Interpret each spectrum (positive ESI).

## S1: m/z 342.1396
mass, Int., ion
80.9484, 14, 
85.0289, 100, C4H5O2+
87.0445, 5, C4H7O2+
90.9770, 12, 
91.0393, 10, C3H7O3+
97.0288, 27, C5H5O2+
99.0443, 5, C5H7O2+
109.0286, 9, C6H5O2+
115.0755, 4, 
127.0390, 47, C6H7O3+
133.0856, 5, C6H13O3+
145.0495, 80, C6H9O4+
162.0756, 5, C6H12NO4+
163.0600, 19, C6H11O5+
180.0865, 8, C6H14NO5+
325.1129, 5, C12H21O10+ (loss of NH3)
325.2192, 4, 
342.1411, 7, precursor
What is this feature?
C12H24NO10+; most likely C12H20O10 as [M+NH4]+. No structure assigned. Estimated probability 0.97. RT = 0.8 min.
Candidates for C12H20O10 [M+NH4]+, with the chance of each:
bis-fructose 2',1:2,1'-dianhydride, OCC1OC2(COC3(CO2)OC(CO)C(O)C3O)C(O)C1O (11%)
OCC1OC(O)C(O)C(O)C1OC1OC2COC(C2O)C1O (10%)
OCC1OC2OCC3(OCC(O)C(O)C3O)OC2C(O)C1O (10%)
OCC1OC2OC3C(OC(CO)C(O)C3O)OC2C(O)C1O (10%)
OCC1OC2OCC3(OC(CO)C(O)C3O)OC2C(O)C1O (9%)
something else (50%)

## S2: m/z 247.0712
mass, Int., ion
80.9484, 4, 
82.9455, 3, 
115.0504, 8, C4H7N2O2+
184.1694, 7, 
202.0497, 100, C11H8NO3+ (loss of CH3NO)
230.0447, 57, C12H8NO4+ (loss of NH3)
247.0712, 57, precursor
What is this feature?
C12H11N2O4+; most likely C12H10N2O4 as [M+H]+. No structure assigned. Estimated probability 0.92. RT = 0.9 min

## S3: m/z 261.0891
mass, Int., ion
86.0605, 6, C4H8NO+
120.0811, 11, C8H10N+
141.0659, 7, C6H9N2O2+
197.0920, 100, C9H13N2O3+ (loss of CH4OS)
216.0653, 21, 
244.0605, 14, 
261.0880, 20, precursor
Which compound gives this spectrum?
C10H17N2O4S+; most likely C10H16N2O4S as [M+H]+. No structure assigned. Likely class: Carboxylic acids and derivatives. Estimated probability 0.97. RT = 1.0 min

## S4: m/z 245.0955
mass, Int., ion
90.9771, 26, 
113.0348, 29, C4H5N2O2+
120.0809, 17, C8H10N+
125.0710, 28, C6H9N2O+
132.0655, 4, 
153.0661, 6, C7H9N2O2+ (loss of C3H8OS)
153.1020, 6, C8H13N2O+ (loss of C2H4O2S)
154.0733, 4, 
181.0971, 100, C9H13N2O2+ (loss of CH4OS)
217.1333, 4, 
227.0850, 6, C10H15N2O2S+ (loss of H2O)
245.0953, 23, precursor
Which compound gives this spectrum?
C10H17N2O3S+; most likely C10H16N2O3S as [M+H]+. No structure assigned. Likely class: Carboxylic acids and derivatives. Estimated probability 0.98. RT = 1.0 min.
Candidates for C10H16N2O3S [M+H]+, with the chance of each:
Cyclo(L-Pro-OMet), C[S+]([O-])CCC1NC(=O)C2CCCN2C1=O (24%)
something else (76%)

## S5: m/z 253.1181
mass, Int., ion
98.9846, 20, 
124.0758, 4, C7H10NO+
130.0862, 16, C6H12NO2+
134.0598, 4, C8H8NO+
137.0455, 13, 
151.0862, 14, C8H11N2O+
152.0705, 72, C8H10NO2+
182.0813, 20, C9H12NO3+ (loss of C3H5NO)
193.0970, 10, C10H13N2O2+ (loss of C2H4O2)
194.0811, 89, C10H12NO3+ (loss of C2H5NO)
211.1076, 4, C10H15N2O3+ (loss of C2H2O)
212.0893, 12, 
253.1181, 100, precursor
Which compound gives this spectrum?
C12H17N2O4+; most likely C12H16N2O4 as [M+H]+. No structure assigned. Likely class: Pyridines and derivatives. Estimated probability 0.94. RT = 1.4 min.
Candidates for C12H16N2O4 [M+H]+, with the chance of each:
CC(=O)NCc1c(COC(C)=O)cnc(C)c1O (in silico) (20%)
CC(=O)NCc1c(CO)cnc(C)c1OC(C)=O (3%)
something else (77%)

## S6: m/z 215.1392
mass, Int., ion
83.0498, 6, C5H7O+
86.0971, 18, C5H12N+
101.0712, 7, C4H9N2O+
110.0604, 26, C6H8NO+
111.0442, 20, C6H7O2+
113.0710, 6, C5H9N2O+
121.0761, 8, C7H9N2+ (loss of C3H10O3)
126.0915, 16, C7H12NO+ (loss of C3H7NO2)
141.0659, 13, C6H9N2O2+ (loss of C4H10O)
141.1019, 27, C7H13N2O+ (loss of C3H6O2)
141.1385, 10, C8H17N2+ (loss of C2H2O3)
151.0868, 22, C8H11N2O+ (loss of C2H8O2)
152.0704, 100, C8H10NO2+ (loss of C2H9NO)
169.1335, 59, C9H17N2O+ (loss of CH2O2)
173.9791, 8, 
187.1442, 9, C9H19N2O2+ (loss of CO)
197.1284, 33, C10H17N2O2+ (loss of H2O)
215.1386, 29, precursor
Annotation?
C10H19N2O3+; most likely C10H18N2O3 as [M+H]+. No structure assigned. Estimated probability 0.96. RT = 1.6 min.
Candidates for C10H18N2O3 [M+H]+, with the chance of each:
CC(C)CC1NC(=O)C(C(C)O)NC1=O (17%)
3-butan-2-yl-6-(1-hydroxyethyl)piperazine-2,5-dione, CCC(C)C1NC(=O)C(C(C)O)NC1=O (in silico) (5%)
something else (78%)

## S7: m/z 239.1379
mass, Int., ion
89.0601, 14, 
90.9771, 11, 
133.0854, 6, 
134.0600, 18, C8H8NO+
140.0704, 12, C7H10NO2+ (loss of C5H9NO)
152.0705, 100, C8H10NO2+ (loss of C4H9NO)
169.0973, 5, C8H13N2O2+ (loss of C4H6O)
239.1387, 88, precursor
Annotation?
C12H19N2O3+; most likely C12H18N2O3 as [M+H]+. No structure assigned. Likely class: Pyridines and derivatives. Estimated probability 0.97. RT = 1.8 min.
Candidates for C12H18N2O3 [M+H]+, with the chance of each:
CCCC(=O)NCc1c(CO)cnc(C)c1O (in silico) (7%)
Cc1ncc(CO)c(CNC(=O)C(C)C)c1O (5%)
something else (88%)

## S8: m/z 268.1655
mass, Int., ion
84.0813, 6, C5H10N+
125.0709, 8, C6H9N2O+
126.0916, 5, C7H12NO+
132.1020, 4, 
209.1283, 100, C11H17N2O2+ (loss of C2H5NO)
224.9717, 7, 
226.1548, 34, C11H20N3O2+ (loss of C2H2O)
226.9675, 5, 
227.9509, 8, 
244.9777, 20, 
268.1658, 66, precursor
Annotation?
C13H22N3O3+; most likely C13H21N3O3 as [M+H]+. No structure assigned. Likely class: Carboxylic acids and derivatives. Estimated probability 0.91. RT = 2.3 min.
Candidates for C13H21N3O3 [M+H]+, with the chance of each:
CC(=O)NCCCCC1NC(=O)C2CCCN2C1=O (in silico) (21%)
something else (79%)

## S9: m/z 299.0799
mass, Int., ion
75.0270, 43, C3H7S+
97.0288, 44, C5H5O2+
103.0217, 12, C4H7OS+
137.0457, 22, C5H5N4O+
145.0317, 76, C6H9O2S+
163.0423, 100, C6H11O3S+
Which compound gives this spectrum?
Putatively 5'-Methylthioinosine (C11H14N4O4S, [M+H]+): c1nc(=O)c2ncn(C3OC(CSC)C(O)C3O)c2[nH]1. Compound class: Nucleosides, nucleotides, and analogues > 5-deoxyribonucleosides. RT = 2.6 min

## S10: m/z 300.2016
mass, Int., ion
75.0269, 4, 
89.0602, 100, C4H9O2+
97.0287, 6, C5H5O2+
133.0860, 64, C6H13O3+
145.0322, 6, 
146.0349, 6, 
163.0425, 10, 
164.0459, 8, 
177.1118, 16, 
195.1232, 5, C8H19O5+
197.8908, 5, 
215.9015, 3, 
239.1491, 4, 
253.8806, 9, 
276.8956, 6, 
277.1134, 4, 
283.1749, 70, C12H27O7+ (loss of NH3)
Which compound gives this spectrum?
C12H26O7, seen as [M+NH4]+; assigned to Hexaethylene glycol, OCCOCCOCCOCCOCCOCCO. Likely class: Organooxygen compounds. Estimated probability 0.92. RT = 2.6 min.
Candidates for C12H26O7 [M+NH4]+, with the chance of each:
Hexaethylene glycol, OCCOCCOCCOCCOCCOCCO (92%)
something else (8%)

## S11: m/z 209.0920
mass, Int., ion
84.9602, 6, 
125.0710, 100, C6H9N2O+ (loss of C4H4O2)
149.0709, 9, C8H9N2O+ (loss of C2H4O2)
153.1386, 3, 
167.0814, 92, C8H11N2O2+ (loss of C2H2O)
191.0813, 30, C10H11N2O2+ (loss of H2O)
Best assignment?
Composition C10H13N2O3+; not identified further. Likely class: Benzene and substituted derivatives. Estimated probability 0.99. RT = 2.8 min

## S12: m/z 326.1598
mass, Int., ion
149.0232, 17, C8H5O3+
193.0495, 17, C10H9O4+
237.0754, 8, C12H13O5+ (loss of C4H11NO)
255.0861, 13, C12H15O6+ (loss of C4H9N)
281.1017, 100, C14H17O6+ (loss of C2H7N)
326.1595, 72, precursor
Annotation?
Composition C16H24NO6+; not identified further. Estimated probability 0.97. RT = 2.8 min

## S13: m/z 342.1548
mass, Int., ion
88.0762, 38, C4H10NO+
89.0603, 33, C4H9O2+
149.0233, 100, C8H5O3+
236.0913, 23, C12H14NO4+
237.0753, 3, 
281.1014, 10, C14H17O6+ (loss of C2H7NO)
324.1443, 16, C16H22NO6+ (loss of H2O)
342.1520, 12, precursor
What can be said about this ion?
C16H24NO7+; most likely C16H23NO7 as [M+H]+. No structure assigned. Likely class: Benzene and substituted derivatives. Estimated probability 1.00. RT = 2.8 min.
Candidates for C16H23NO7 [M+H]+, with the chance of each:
O=C(OCCNCCO)c1ccccc1C(=O)OCCOCCO (in silico) (14%)
O=C(OCCNCCO)c1ccc(C(=O)OCCOCCO)cc1 (in silico) (3%)
something else (83%)

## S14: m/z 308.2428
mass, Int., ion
98.0968, 59, C6H12N+
116.1072, 93, C6H14NO+
116.1436, 7, C7H18N+
150.0776, 6, 
174.1492, 5, C9H20NO2+
255.1590, 4, 
290.2324, 4, 
308.2429, 100, precursor
Which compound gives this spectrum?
C15H34NO5+; most likely C15H33NO5 as [M+H]+. No structure assigned. Likely class: Organooxygen compounds. Estimated probability 0.97. RT = 2.8 min

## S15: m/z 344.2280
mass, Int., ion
89.0602, 100, C4H9O2+
98.9845, 56, 
133.0860, 70, C6H13O3+
174.9920, 15, 
177.1120, 18, C8H17O4+
221.1384, 3, 
250.9994, 8, 
283.1747, 3, 
327.2010, 42, C14H31O8+ (loss of NH3)
What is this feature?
C14H30O8, seen as [M+NH4]+; assigned to heptaethylene glycol, OCCOCCOCCOCCOCCOCCOCCO. Likely class: Organooxygen compounds. Estimated probability 0.94. RT = 2.9 min.
Candidates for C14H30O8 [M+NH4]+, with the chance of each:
heptaethylene glycol, OCCOCCOCCOCCOCCOCCOCCO (94%)
something else (6%)

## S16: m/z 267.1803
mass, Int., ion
75.0447, 99, C3H7O2+
85.0652, 3, 
89.0601, 6, C4H9O2+
91.0394, 11, C3H7O3+
97.0652, 19, C6H9O+
99.0808, 15, C6H11O+
113.0600, 18, C6H9O2+
115.0756, 49, C6H11O2+
117.0911, 13, C6H13O2+
133.0859, 100, C6H13O3+
151.0963, 4, C6H15O4+
173.1172, 18, C9H17O3+ (loss of C3H10O3)
191.1276, 21, C9H19O4+ (loss of C3H8O2)
267.1799, 22, precursor
Which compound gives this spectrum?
Composition C12H27O6+; not identified further. Estimated probability 1.00. RT = 3.1 min

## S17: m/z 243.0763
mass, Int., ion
86.0969, 3, 
201.0657, 91, C11H9N2O2+ (loss of C2H2O)
201.1232, 10, 
202.0835, 4, 
225.1593, 3, 
229.0606, 100, C12H9N2O3+ (loss of CH2)
243.0762, 34, precursor
Identity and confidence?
C13H11N2O3+; most likely C13H10N2O3 as [M+H]+. No structure assigned. Estimated probability 0.99. RT = 3.1 min.
Candidates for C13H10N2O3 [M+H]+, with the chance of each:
methyl 4-oxo-1,5-dihydropyrido[3,2-b]indole-2-carboxylate, COC(=O)c1cc(=O)c2[nH]c3ccccc3c2[nH]1 (7%)
Begonanline, COC(=O)c1nccc2c1[nH]c1ccc(O)cc12 (6%)
methyl 5-oxo-2,9-dihydropyrido[3,4-b]indole-3-carboxylate, COC(=O)c1cc2c(c[nH]1)[nH]c1cccc(=O)c12 (5%)
4-hydroxy-1-methoxycarbonyl-beta-carboline, COC(=O)c1ncc(O)c2c1[nH]c1ccccc12 (4%)
methyl 6-hydroxy-9H-pyrido[3,4-b]indole-3-carboxylate, COC(=O)c1cc2c(cn1)[nH]c1ccc(O)cc12 (4%)
something else (74%)

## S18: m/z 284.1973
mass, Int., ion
75.0447, 12, C3H7O2+
84.0813, 13, C5H10N+
86.0968, 7, C5H12N+
99.0807, 4, 
112.0760, 4, C6H10NO+
115.0756, 10, C6H11O2+
126.0914, 14, C7H12NO+
133.0859, 19, 
141.1022, 10, C7H13N2O+
173.1170, 4, 
191.1276, 6, 
197.1648, 14, C11H21N2O+ (loss of C3H5NO2)
224.1755, 4, C12H22N3O+ (loss of C2H4O2)
225.1596, 100, C12H21N2O2+ (loss of C2H5NO)
242.1861, 55, C12H24N3O2+ (loss of C2H2O)
256.2019, 4, 
267.1800, 20, 
284.1966, 80, precursor
What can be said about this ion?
Composition C14H26N3O3+; not identified further. Estimated probability 0.99. RT = 3.2 min.
Candidates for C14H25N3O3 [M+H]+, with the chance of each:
CC(=O)NCCCCC1NC(=O)C(CC(C)C)NC1=O (in silico) (13%)
something else (87%)

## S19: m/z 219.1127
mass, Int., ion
120.0809, 100, C8H10N+ (loss of C4H5NO2)
146.0964, 12, C10H12N+ (loss of C2H3NO2)
159.0914, 7, C10H11N2+ (loss of C2H4O2)
160.0754, 12, C10H10NO+ (loss of C2H5NO)
173.0707, 9, C10H9N2O+ (loss of C2H6O)
174.0915, 7, C11H12NO+ (loss of CH3NO)
177.1019, 3, 
191.1177, 14, C11H15N2O+ (loss of CO)
201.0657, 26, 
201.1022, 8, C12H13N2O+ (loss of H2O)
219.1125, 30, precursor
Which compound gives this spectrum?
C12H15N2O2+; most likely C12H14N2O2 as [M+H]+. No structure assigned. Likely class: Carboxylic acids and derivatives. Estimated probability 0.86. RT = 3.2 min.
Candidates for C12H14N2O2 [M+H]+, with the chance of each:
Cyclo(L-Phe-Ala), CC1NC(=O)C(Cc2ccccc2)NC1=O (31%)
something else (69%)

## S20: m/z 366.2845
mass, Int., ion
81.0703, 3, C6H9+
90.9771, 2, 
91.0548, 2, C7H7+
98.0968, 61, C6H12N+
100.1124, 3, C6H14N+
116.1072, 46, C6H14NO+
156.1384, 4, C9H18NO+
174.1488, 25, C9H20NO2+
232.1905, 9, C12H26NO3+
290.2320, 5, C15H32NO4+ (loss of C3H8O2)
323.0970, 2, 
341.1099, 8, 
343.1038, 19, 
348.2744, 3, C18H38NO5+ (loss of H2O)
366.2848, 100, precursor
What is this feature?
C18H40NO6+; most likely C18H39NO6 as [M+H]+. No structure assigned. Likely class: Organooxygen compounds. Estimated probability 0.93. RT = 3.2 min.
Candidates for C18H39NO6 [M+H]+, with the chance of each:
CC(O)COC(C)CN(CC(C)OCC(C)O)CC(C)OCC(C)O (in silico) (16%)
CC(CO)OC(C)CN(CC(C)OC(C)CO)CC(C)OC(C)CO (13%)
something else (71%)

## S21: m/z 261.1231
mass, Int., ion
86.0605, 34, 
114.0551, 16, C5H8NO2+
120.0809, 100, C8H10N+
170.0684, 8, 
233.1281, 7, C13H17N2O2+ (loss of CO)
261.1230, 89, precursor
Identity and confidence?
Tentative: cyclo(Phe-4-Hyp) (C14H16N2O3, [M+H]+), O=C1NC(Cc2ccccc2)C(=O)N2CC(O)CC12, or a close isomer. The isomer cyclo(-L-Phe-D-6-Hyp) (O=C1C(Cc2ccccc2)NC(=O)C2(O)CCCN12) fits about as well. Class: Carboxylic acids and derivatives. RT = 3.3 min

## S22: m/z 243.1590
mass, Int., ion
81.0704, 9, C6H9+
95.0859, 10, C7H11+
105.0701, 6, C8H9+
107.0858, 9, C8H11+
109.1014, 100, C8H13+
119.0857, 6, C9H11+
127.1117, 9, C8H15O+
133.1010, 5, C10H13+
161.1323, 23, C12H17+ (loss of CH6O4)
163.1115, 9, C11H15O+ (loss of C2H8O3)
181.1584, 8, C12H21O+ (loss of CH2O3)
187.1219, 7, 
187.1337, 9, C10H19O3+ (loss of C3H4O)
189.1272, 7, C13H17O+ (loss of 3 H2O)
207.1377, 17, C13H19O2+ (loss of 2 H2O)
215.1177, 10, 
225.1482, 15, C13H21O3+ (loss of H2O)
243.1591, 24, precursor
Best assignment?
C13H23O4+; most likely C13H22O4 as [M+H]+. No structure assigned. Estimated probability 0.85. RT = 3.3 min

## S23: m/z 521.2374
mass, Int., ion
86.0605, 17, C4H8NO+
120.0809, 22, C8H10N+
170.0685, 3, 
233.1281, 4, C13H17N2O2+
261.1231, 100, C14H17N2O3+
Annotation?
Composition C28H33N4O6+; not identified further. Likely class: Carboxylic acids and derivatives. Estimated probability 1.00. RT = 3.3 min

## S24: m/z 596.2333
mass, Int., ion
89.0602, 32, C4H9O2+
133.0861, 5, C6H13O3+
149.0233, 100, C8H5O3+
193.0494, 28, C10H9O4+
237.0755, 10, C12H13O5+
281.1018, 14, C14H17O6+
473.1441, 21, 
Which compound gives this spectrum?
C28H38NO13+; most likely C28H34O13 as [M+NH4]+. No structure assigned. Estimated probability 0.99. RT = 3.3 min.
Candidates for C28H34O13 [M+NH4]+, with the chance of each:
O=C(OCCOCCO)c1ccccc1C(=O)OCCOCCOC(=O)c1ccccc1C(=O)OCCOCCO (16%)
something else (84%)

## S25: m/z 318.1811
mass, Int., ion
84.0813, 14, C5H10N+
91.0546, 5, C7H7+
112.0758, 5, C6H10NO+
120.0812, 11, C8H10N+
126.0914, 9, C7H12NO+
129.1025, 4, C6H13N2O+
130.0651, 3, 
175.0865, 10, C10H11N2O+
203.0817, 6, C11H11N2O2+
231.1490, 14, C14H19N2O+ (loss of C3H5NO2)
258.1607, 6, C15H20N3O+ (loss of C2H4O2)
259.1439, 100, C15H19N2O2+ (loss of C2H5NO)
276.1706, 48, C15H22N3O2+ (loss of C2H2O)
318.1810, 61, precursor
Identity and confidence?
C17H24N3O3+; most likely C17H23N3O3 as [M+H]+. No structure assigned. Likely class: Carboxylic acids and derivatives. Estimated probability 0.96. RT = 3.3 min.
Candidates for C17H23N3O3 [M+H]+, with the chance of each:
CC(=O)NCCCCC1NC(=O)C(Cc2ccccc2)NC1=O (in silico) (17%)
something else (83%)

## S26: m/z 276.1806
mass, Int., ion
87.0445, 7, C4H7O2+
107.0858, 7, C8H11+
117.0701, 9, C9H9+
119.0857, 17, C9H11+
135.1169, 10, C10H15+
137.0961, 6, C9H13O+
145.1011, 4, C11H13+
147.0804, 11, C10H11O+
159.1166, 14, C12H15+
161.0960, 5, C11H13O+
163.1116, 5, C11H15O+
177.1273, 7, C12H17O+ (loss of CH9NO4)
181.1222, 6, C11H17O2+ (loss of C2H9NO3)
187.1115, 7, C13H15O+ (loss of H11NO4)
199.1327, 14, C11H19O3+ (loss of C2H7NO2)
205.1222, 22, C13H17O2+ (loss of H9NO3)
223.1328, 11, C13H19O3+ (loss of 2 H2O + NH3)
241.1432, 100, C13H21O4+ (loss of H2O + NH3)
Identity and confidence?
C13H26NO5+; most likely C13H22O5 as [M+NH4]+. No structure assigned. Estimated probability 0.93. RT = 3.4 min.
Candidates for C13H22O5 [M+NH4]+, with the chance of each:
O=C(O)CCCCCCCCC(=O)CCC(=O)O (in silico) (8%)
6-oxotridecanedioic acid, O=C(O)CCCCCCC(=O)CCCCC(=O)O (8%)
2-oxotridecanedioic acid, O=C(O)CCCCCCCCCCC(=O)C(=O)O (5%)
something else (79%)

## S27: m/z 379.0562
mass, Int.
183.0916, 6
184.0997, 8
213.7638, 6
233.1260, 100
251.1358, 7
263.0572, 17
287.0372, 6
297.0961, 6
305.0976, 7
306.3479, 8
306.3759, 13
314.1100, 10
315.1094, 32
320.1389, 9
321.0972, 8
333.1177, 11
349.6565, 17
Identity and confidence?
No annotation. RT = 3.5 min

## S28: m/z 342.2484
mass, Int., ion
75.0446, 51, C3H7O2+
85.0652, 3, 
91.0394, 7, C3H7O3+
97.0651, 18, C6H9O+
99.0807, 23, C6H11O+
113.0599, 27, C6H9O2+
115.0755, 72, C6H11O2+
117.0911, 15, C6H13O2+
133.0858, 91, C6H13O3+
173.1171, 44, C9H17O3+
191.1275, 55, 
209.1381, 6, C9H21O5+
249.1693, 15, C12H25O5+ (loss of C3H11NO2)
267.1797, 11, C12H27O6+ (loss of C3H9NO)
307.2110, 5, C15H31O6+ (loss of H2O + NH3)
325.2216, 100, C15H33O7+ (loss of NH3)
Which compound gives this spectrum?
C15H36NO7+; most likely C15H32O7 as [M+NH4]+. No structure assigned. Estimated probability 0.99. RT = 3.5 min.
Candidates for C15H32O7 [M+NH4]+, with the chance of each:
CC(O)COCC(COCC(C)OCC(C)O)OCC(C)O (12%)
something else (88%)

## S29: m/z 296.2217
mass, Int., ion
85.1017, 2, C6H13+
95.0860, 2, C7H11+
113.0964, 4, C7H13O+
134.0965, 11, C9H12N+
135.1040, 3, C9H13N+•
146.0966, 2, C10H12N+
147.1045, 2, 
162.0913, 4, C10H12NO+
172.1114, 3, 
174.1274, 3, 
194.1177, 5, C11H16NO2+
206.1536, 3, C13H20NO+ (loss of C4H10O2)
228.1745, 20, C16H22N+ (loss of CH8O3)
246.1852, 14, C16H24NO+ (loss of CH6O2)
260.2006, 26, C17H26NO+ (loss of 2 H2O)
264.1960, 2, C16H26NO2+ (loss of CH4O)
278.2112, 15, C17H28NO2+ (loss of H2O)
296.2218, 100, precursor
Annotation?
C17H30NO3+; most likely C17H29NO3 as [M+H]+. No structure assigned. Estimated probability 0.92. RT = 3.5 min

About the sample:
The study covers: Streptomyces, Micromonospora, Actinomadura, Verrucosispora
Mass spectrometer: Q Exactive
Medium: medium A1
Time: 7 days
Material: bacterial culture crude extract
Method: Q Exactive, C18, positive mode
Strain: PTE-010
Extract: ethyl acetate
Title: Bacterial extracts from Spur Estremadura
